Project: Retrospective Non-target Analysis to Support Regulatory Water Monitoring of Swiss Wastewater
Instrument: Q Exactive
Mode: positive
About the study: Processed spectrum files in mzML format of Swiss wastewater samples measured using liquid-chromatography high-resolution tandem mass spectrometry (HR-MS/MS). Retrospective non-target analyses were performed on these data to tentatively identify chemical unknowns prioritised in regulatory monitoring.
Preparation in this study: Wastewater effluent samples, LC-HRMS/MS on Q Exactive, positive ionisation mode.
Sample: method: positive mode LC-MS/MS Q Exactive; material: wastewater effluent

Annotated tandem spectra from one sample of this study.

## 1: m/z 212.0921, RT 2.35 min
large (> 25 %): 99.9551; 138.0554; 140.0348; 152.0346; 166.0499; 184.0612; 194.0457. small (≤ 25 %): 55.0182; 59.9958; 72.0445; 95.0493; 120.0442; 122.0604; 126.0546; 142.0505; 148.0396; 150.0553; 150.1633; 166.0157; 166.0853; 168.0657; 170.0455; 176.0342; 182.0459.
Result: Ion formula C10H14NO4+; adduct and structure open. Estimated probability 0.99.
Assigned peaks: 55.0182 = C3H3O+; 72.0445 = C3H6NO+; 95.0493 = C6H7O+; 120.0442 = C7H6NO+; 122.0604 = C7H8NO+; 126.0546 = C6H8NO2+; 138.0554 = C7H8NO2+; 140.0348 = C6H6NO3+; 142.0505 = C6H8NO3+; 148.0396 = C8H6NO2+; 150.0553 = C8H8NO2+; 152.0346 = C7H6NO3+; 166.0499 = C8H8NO3+; 168.0657 = C8H10NO3+; 170.0455 = C7H8NO4+; 182.0459 = C8H8NO4+; 184.0612 = C8H10NO4+

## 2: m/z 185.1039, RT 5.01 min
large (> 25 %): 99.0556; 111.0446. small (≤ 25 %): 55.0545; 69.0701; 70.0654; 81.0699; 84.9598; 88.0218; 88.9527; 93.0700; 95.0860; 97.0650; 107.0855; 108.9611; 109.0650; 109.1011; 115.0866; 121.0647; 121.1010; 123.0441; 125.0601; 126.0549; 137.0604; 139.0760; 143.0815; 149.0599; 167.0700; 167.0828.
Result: Ion formula C7H13N4O2+; adduct and structure open. Estimated probability 0.91.
Assigned peaks: 55.0545 = C4H7+; 69.0701 = C5H9+; 70.0654 = C4H8N+; 99.0556 = C4H7N2O+; 115.0866 = C5H11N2O+; 121.0647 = C6H7N3+•; 126.0549 = C6H8NO2+; 143.0815 = C6H11N2O2+

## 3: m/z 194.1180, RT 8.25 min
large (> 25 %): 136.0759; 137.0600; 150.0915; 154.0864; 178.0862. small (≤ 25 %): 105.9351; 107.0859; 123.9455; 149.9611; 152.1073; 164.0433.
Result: Ion formula C11H16NO2+; adduct and structure open. Estimated probability 0.95.
Assigned peaks: 107.0859 = C8H11+; 136.0759 = C8H10NO+; 137.0600 = C8H9O2+; 150.0915 = C9H12NO+; 152.1073 = C9H14NO+; 154.0864 = C8H12NO2+; 178.0862 = C10H12NO2+

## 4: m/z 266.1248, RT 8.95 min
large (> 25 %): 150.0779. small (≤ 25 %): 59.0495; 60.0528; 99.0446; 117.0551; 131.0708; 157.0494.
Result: Ion C11H16N5O3+, likely [M+H]+ of C11H15N5O3; structure open. Estimated probability 0.97.
Ranked candidates for C11H15N5O3 [M+H]+: 0.25 N6-Methyl-deoxyadenosine, CNc1ncnc2c1ncn2C1CC(O)C(CO)O1; 0.03 C=C1NC(N)=Nc2c1ncn2C1CC(O)C(CO)O1; 0.72 something else
Assigned peaks: 59.0495 = C3H7O+; 99.0446 = C5H7O2+; 117.0551 = C5H9O3+; 131.0708 = C6H11O3+; 150.0779 = C6H8N5+

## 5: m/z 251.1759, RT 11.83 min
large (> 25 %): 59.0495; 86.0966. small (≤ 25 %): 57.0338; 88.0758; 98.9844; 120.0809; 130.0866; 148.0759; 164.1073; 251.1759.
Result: Best ion formula, uncertain: C14H23N2O2+. Estimated probability 0.62.
Assigned peaks: 57.0338 = C3H5O+; 59.0495 = C3H7O+; 86.0966 = C5H12N+; 88.0758 = C4H10NO+; 120.0809 = C8H10N+; 130.0866 = C6H12NO2+; 148.0759 = C9H10NO+; 164.1073 = C10H14NO+; 251.1759 = precursor

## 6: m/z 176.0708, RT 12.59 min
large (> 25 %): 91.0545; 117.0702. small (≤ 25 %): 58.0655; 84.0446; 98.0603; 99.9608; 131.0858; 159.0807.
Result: Ion formula C10H10NO2+; adduct and structure open. Estimated probability 0.97.
Assigned peaks: 84.0446 = C4H6NO+; 91.0545 = C7H7+; 117.0702 = C9H9+

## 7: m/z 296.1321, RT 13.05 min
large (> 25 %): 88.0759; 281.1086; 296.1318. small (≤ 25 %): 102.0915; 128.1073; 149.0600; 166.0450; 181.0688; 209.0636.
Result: Ion C15H22NO3S+, likely [M+H]+ of C15H21NO3S; structure open. Estimated probability 0.97.
Ranked candidates for C15H21NO3S [M+H]+: 0.22 CS(=O)c1ccc(C(=O)C(C)(C)N2CCOCC2)cc1 (in silico); 0.78 something else
Assigned peaks: 88.0759 = C4H10NO+; 102.0915 = C5H12NO+; 128.1073 = C7H14NO+; 149.0600 = C9H9O2+; 181.0688 = C10H13OS+; 209.0636 = C11H13O2S+; 281.1086 = C14H19NO3S+•; 296.1318 = precursor

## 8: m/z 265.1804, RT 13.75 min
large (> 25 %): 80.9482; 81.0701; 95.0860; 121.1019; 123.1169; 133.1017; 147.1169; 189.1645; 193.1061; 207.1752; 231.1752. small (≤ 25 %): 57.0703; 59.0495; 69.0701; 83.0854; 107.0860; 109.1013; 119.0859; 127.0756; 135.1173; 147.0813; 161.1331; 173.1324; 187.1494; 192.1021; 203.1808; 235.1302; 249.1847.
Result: Ion formula C16H25O3+; adduct and structure open. Estimated probability 0.99.
Assigned peaks: 57.0703 = C4H9+; 59.0495 = C3H7O+; 69.0701 = C5H9+; 81.0701 = C6H9+; 83.0854 = C6H11+; 95.0860 = C7H11+; 107.0860 = C8H11+; 109.1013 = C8H13+; 119.0859 = C9H11+; 121.1019 = C9H13+; 123.1169 = C9H15+; 127.0756 = C7H11O2+; 133.1017 = C10H13+; 135.1173 = C10H15+; 147.0813 = C10H11O+; 147.1169 = C11H15+; 161.1331 = C12H17+; 173.1324 = C13H17+; 187.1494 = C14H19+; 189.1645 = C14H21+; 203.1808 = C15H23+; 207.1752 = C14H23O+

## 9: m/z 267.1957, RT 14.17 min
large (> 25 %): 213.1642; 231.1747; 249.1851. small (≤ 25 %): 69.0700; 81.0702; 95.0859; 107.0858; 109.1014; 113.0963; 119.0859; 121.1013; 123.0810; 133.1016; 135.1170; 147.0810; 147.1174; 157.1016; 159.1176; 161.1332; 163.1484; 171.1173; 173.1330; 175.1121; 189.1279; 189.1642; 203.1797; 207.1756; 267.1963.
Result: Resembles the [M+H-H2O]+ spectrum of aphidicolin (CC1(CO)C(O)CCC2(C)C1CCC1CC3CC12CCC3(O)CO, m/z 321.2424); the precursor differs by -C4H6. That gives C16H27O3+. The link is tentative.
Assigned peaks: 69.0700 = C5H9+; 81.0702 = C6H9+; 95.0859 = C7H11+; 107.0858 = C8H11+; 109.1014 = C8H13+; 119.0859 = C9H11+; 121.1013 = C9H13+; 133.1016 = C10H13+; 135.1170 = C10H15+; 147.1174 = C11H15+; 161.1332 = C12H17+; 171.1173 = C13H15+; 173.1330 = C13H17+; 189.1279 = C13H17O+; 203.1797 = C15H23+; 213.1642 = C16H21+; 231.1747 = C16H23O+; 249.1851 = C16H25O2+; 267.1963 = precursor

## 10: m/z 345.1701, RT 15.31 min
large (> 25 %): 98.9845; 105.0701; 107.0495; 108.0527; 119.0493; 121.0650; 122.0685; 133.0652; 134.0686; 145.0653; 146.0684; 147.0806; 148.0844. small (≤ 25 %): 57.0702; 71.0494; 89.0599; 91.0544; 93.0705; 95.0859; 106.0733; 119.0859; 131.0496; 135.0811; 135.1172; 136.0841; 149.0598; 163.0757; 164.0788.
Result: Ion C20H25O5+, likely [M+H]+ of C20H24O5; structure open. Estimated probability 0.97.
Assigned peaks: 57.0702 = C4H9+; 71.0494 = C4H7O+; 91.0544 = C7H7+; 93.0705 = C7H9+; 95.0859 = C7H11+; 105.0701 = C8H9+; 107.0495 = C7H7O+; 119.0493 = C8H7O+; 119.0859 = C9H11+; 121.0650 = C8H9O+; 131.0496 = C9H7O+; 133.0652 = C9H9O+; 135.0811 = C9H11O+; 135.1172 = C10H15+; 145.0653 = C10H9O+; 147.0806 = C10H11O+; 149.0598 = C9H9O2+; 163.0757 = C10H11O2+
